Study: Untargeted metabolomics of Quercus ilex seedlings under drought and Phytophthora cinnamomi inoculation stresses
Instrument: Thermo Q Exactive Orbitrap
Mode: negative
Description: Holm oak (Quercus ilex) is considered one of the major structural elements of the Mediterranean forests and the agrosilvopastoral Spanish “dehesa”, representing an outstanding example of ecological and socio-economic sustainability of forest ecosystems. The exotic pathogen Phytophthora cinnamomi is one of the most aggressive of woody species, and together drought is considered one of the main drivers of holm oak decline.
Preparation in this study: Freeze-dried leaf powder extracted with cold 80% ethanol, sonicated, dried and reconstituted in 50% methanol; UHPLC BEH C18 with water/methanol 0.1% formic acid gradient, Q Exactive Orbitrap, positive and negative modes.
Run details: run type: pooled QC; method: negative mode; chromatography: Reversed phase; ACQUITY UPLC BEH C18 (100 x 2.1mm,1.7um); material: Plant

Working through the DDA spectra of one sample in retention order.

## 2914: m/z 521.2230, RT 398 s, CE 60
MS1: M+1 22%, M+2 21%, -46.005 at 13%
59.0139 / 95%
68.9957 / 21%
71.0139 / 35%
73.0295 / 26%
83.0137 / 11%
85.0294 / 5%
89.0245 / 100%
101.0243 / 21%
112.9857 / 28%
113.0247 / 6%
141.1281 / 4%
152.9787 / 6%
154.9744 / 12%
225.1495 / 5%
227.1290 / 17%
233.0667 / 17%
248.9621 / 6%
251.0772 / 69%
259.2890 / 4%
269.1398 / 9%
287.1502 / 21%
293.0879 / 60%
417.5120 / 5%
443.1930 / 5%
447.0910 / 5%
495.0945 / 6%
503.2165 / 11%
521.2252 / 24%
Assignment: The ion is C23H37O13-. Confidence 0.93.
Peak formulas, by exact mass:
m/z 59.0139 C2H3O2-
m/z 71.0139 C3H3O2-
m/z 73.0295 C3H5O2-
m/z 83.0137 C4H3O2-
m/z 85.0294 C4H5O2-
m/z 89.0245 C3H5O3-
m/z 101.0243 C4H5O3-
m/z 113.0247 C5H5O3-
m/z 141.1281 C9H17O-
m/z 225.1495 C13H21O3-
m/z 227.1290 C12H19O4-
m/z 233.0667 C9H13O7-
m/z 251.0772 C9H15O8-
m/z 269.1398 C14H21O5-
m/z 287.1502 C14H23O6-
m/z 293.0879 C11H17O9-
m/z 443.1930 C21H31O10- (C2H6O3 lost)
m/z 521.2252 C23H37O13- precursor

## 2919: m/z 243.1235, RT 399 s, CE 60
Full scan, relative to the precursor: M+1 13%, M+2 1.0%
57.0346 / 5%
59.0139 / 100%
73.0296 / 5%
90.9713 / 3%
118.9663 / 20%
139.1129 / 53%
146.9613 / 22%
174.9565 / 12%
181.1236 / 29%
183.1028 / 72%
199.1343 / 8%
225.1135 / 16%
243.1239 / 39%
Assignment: The ion is C12H19O5-. Confidence 1.00.
Peak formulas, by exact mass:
m/z 57.0346 C3H5O-
m/z 59.0139 C2H3O2-
m/z 73.0296 C3H5O2-
m/z 139.1129 C9H15O-
m/z 181.1236 C11H17O2- (CH2O3 lost)
m/z 183.1028 C10H15O3- (C2H4O2 lost)
m/z 199.1343 C11H19O3- (CO2 lost)
m/z 225.1135 C12H17O4- (H2O lost)
m/z 243.1239 C12H19O5- precursor

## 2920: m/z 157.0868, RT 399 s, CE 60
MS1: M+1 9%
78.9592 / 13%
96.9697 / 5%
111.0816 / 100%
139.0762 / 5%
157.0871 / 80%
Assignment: The ion is C8H13O3-. Confidence 1.00.
Peak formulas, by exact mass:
m/z 111.0816 C7H11O- (CH2O2 lost)
m/z 139.0762 C8H11O2- (H2O lost)
m/z 157.0871 C8H13O3- precursor

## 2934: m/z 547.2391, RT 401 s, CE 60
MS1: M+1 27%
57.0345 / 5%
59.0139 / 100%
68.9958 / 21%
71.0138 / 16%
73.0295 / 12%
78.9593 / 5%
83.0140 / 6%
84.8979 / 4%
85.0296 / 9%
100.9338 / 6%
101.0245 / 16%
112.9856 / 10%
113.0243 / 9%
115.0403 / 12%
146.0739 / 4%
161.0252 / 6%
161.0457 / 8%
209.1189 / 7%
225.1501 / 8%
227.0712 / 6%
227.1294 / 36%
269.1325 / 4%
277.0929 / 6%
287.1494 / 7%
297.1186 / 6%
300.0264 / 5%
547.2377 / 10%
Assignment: The ion is C25H39O13-. Confidence 0.99.
Peak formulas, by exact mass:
m/z 57.0345 C3H5O-
m/z 59.0139 C2H3O2-
m/z 71.0138 C3H3O2-
m/z 73.0295 C3H5O2-
m/z 83.0140 C4H3O2-
m/z 85.0296 C4H5O2-
m/z 101.0245 C4H5O3-
m/z 113.0243 C5H5O3-
m/z 115.0403 C5H7O3-
m/z 161.0252 C9H5O3-
m/z 161.0457 C6H9O5-
m/z 209.1189 C12H17O3-
m/z 225.1501 C13H21O3-
m/z 227.0712 C14H11O3-
m/z 227.1294 C12H19O4-
m/z 277.0929 C11H17O8-
m/z 287.1494 C14H23O6-
m/z 297.1186 C11H21O9-
m/z 547.2377 C25H39O13- precursor

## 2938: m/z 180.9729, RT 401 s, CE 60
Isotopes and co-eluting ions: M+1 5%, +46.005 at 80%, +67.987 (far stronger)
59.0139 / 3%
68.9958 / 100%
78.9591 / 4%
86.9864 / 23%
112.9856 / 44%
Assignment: No annotation.

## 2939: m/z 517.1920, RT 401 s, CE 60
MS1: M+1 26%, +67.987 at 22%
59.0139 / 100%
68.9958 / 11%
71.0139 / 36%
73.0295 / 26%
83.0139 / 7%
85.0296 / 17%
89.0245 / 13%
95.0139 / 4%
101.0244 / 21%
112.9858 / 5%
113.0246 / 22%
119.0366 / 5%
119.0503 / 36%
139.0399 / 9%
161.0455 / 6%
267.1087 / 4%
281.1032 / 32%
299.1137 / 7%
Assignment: The ion is C23H33O13-. Confidence 0.92.
Peak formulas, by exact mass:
m/z 59.0139 C2H3O2-
m/z 71.0139 C3H3O2-
m/z 73.0295 C3H5O2-
m/z 83.0139 C4H3O2-
m/z 85.0296 C4H5O2-
m/z 89.0245 C3H5O3-
m/z 101.0244 C4H5O3-
m/z 113.0246 C5H5O3-
m/z 119.0503 C8H7O-
m/z 139.0399 C7H7O3-
m/z 161.0455 C6H9O5-
m/z 281.1032 C14H17O6-
m/z 299.1137 C14H19O7-

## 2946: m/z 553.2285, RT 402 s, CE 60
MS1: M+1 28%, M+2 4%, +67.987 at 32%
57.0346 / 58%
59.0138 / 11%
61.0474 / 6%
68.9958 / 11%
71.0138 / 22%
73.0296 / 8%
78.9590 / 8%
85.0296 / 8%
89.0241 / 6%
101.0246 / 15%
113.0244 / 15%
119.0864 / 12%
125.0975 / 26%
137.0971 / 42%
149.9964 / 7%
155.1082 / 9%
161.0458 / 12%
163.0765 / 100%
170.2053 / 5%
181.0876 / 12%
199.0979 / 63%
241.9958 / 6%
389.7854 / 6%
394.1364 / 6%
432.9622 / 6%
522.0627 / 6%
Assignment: The ion is C27H37O12-. Confidence 0.98.
Peak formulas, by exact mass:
m/z 57.0346 C3H5O-
m/z 59.0138 C2H3O2-
m/z 71.0138 C3H3O2-
m/z 73.0296 C3H5O2-
m/z 85.0296 C4H5O2-
m/z 89.0241 C3H5O3-
m/z 101.0246 C4H5O3-
m/z 113.0244 C5H5O3-
m/z 119.0864 C9H11-
m/z 125.0975 C8H13O-
m/z 137.0971 C9H13O-
m/z 155.1082 C9H15O2-
m/z 161.0458 C6H9O5-
m/z 163.0765 C10H11O2-
m/z 181.0876 C10H13O3-
m/z 199.0979 C10H15O4-

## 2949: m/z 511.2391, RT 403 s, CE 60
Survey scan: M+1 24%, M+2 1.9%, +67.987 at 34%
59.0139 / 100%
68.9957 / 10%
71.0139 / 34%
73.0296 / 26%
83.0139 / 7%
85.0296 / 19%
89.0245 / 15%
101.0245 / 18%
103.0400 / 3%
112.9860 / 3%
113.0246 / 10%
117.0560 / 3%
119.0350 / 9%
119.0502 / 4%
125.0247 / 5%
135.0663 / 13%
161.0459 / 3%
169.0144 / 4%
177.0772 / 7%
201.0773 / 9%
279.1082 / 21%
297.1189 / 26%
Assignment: The ion is C22H39O13-. Confidence 1.00.
Peak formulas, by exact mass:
m/z 59.0139 C2H3O2-
m/z 71.0139 C3H3O2-
m/z 73.0296 C3H5O2-
m/z 83.0139 C4H3O2-
m/z 85.0296 C4H5O2-
m/z 89.0245 C3H5O3-
m/z 101.0245 C4H5O3-
m/z 113.0246 C5H5O3-
m/z 119.0350 C4H7O4-
m/z 119.0502 C8H7O-
m/z 125.0247 C6H5O3-
m/z 135.0663 C5H11O4-
m/z 177.0772 C7H13O5-
m/z 201.0773 C9H13O5-
m/z 279.1082 C11H19O8-
m/z 297.1189 C11H21O9-

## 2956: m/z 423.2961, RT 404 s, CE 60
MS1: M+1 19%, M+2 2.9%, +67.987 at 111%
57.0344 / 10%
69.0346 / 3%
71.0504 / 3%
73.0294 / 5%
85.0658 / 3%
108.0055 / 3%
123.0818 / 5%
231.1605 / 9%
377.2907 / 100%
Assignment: The ion is C21H43O8-. Confidence 1.00.
Peak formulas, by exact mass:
m/z 57.0344 C3H5O-
m/z 73.0294 C3H5O2-
m/z 123.0818 C8H11O-
m/z 231.1605 C12H23O4-
m/z 377.2907 C20H41O6- (CH2O2 lost)

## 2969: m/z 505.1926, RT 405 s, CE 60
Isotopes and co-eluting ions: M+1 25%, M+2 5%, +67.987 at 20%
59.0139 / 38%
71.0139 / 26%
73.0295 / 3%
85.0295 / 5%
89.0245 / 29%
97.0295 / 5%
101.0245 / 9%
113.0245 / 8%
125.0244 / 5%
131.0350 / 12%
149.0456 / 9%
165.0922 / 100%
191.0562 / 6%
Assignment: C22H33O13-; most likely C21H32O11 as [M+HCOO]-. No structure assigned. Confidence 0.98.
Chance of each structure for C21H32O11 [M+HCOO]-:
C=C(C)C1CC=C(C(=O)OC2OC(COC3OCC(O)C(O)C3O)C(O)C(O)C2O)CC1 20%
CC1(C)C2CC=C(C(=O)OC3OC(COC4OCC(O)C(O)C4O)C(O)C(O)C3O)C1C2 6%
CC(CCc1ccc(O)cc1)OC1OC(COC2OCC(O)C(O)C2O)C(O)C(O)C1O 5%
not listed 69%
Peak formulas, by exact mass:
m/z 59.0139 C2H3O2-
m/z 71.0139 C3H3O2-
m/z 85.0295 C4H5O2-
m/z 89.0245 C3H5O3-
m/z 97.0295 C5H5O2-
m/z 101.0245 C4H5O3-
m/z 113.0245 C5H5O3-
m/z 125.0244 C6H5O3-
m/z 131.0350 C5H7O4-
m/z 149.0456 C5H9O5-
m/z 165.0922 C10H13O2-
m/z 191.0562 C7H11O6-

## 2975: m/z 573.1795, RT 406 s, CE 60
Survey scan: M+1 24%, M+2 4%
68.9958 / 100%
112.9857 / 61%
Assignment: The ion is C23H34NaO15-. This ion alone may not settle the call. Confidence 0.96.
Peak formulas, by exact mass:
m/z 68.9958 CH2NaO2-
m/z 112.9857 C2H2NaO4-

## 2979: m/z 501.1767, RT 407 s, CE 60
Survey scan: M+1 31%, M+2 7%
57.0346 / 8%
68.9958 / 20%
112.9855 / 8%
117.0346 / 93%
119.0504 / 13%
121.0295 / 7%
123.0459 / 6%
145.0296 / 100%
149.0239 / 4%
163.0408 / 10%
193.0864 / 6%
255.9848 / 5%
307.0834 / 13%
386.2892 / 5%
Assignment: C26H29O10-; most likely C26H30O10 as [M-H]-. No structure assigned. Confidence 0.98.
Peak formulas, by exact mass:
m/z 57.0346 C3H5O-
m/z 117.0346 C8H5O-
m/z 119.0504 C8H7O-
m/z 121.0295 C7H5O2-
m/z 123.0459 C7H7O2-
m/z 145.0296 C9H5O2-
m/z 149.0239 C8H5O3-
m/z 163.0408 C9H7O3-
m/z 193.0864 C11H13O3-
m/z 307.0834 C15H15O7-
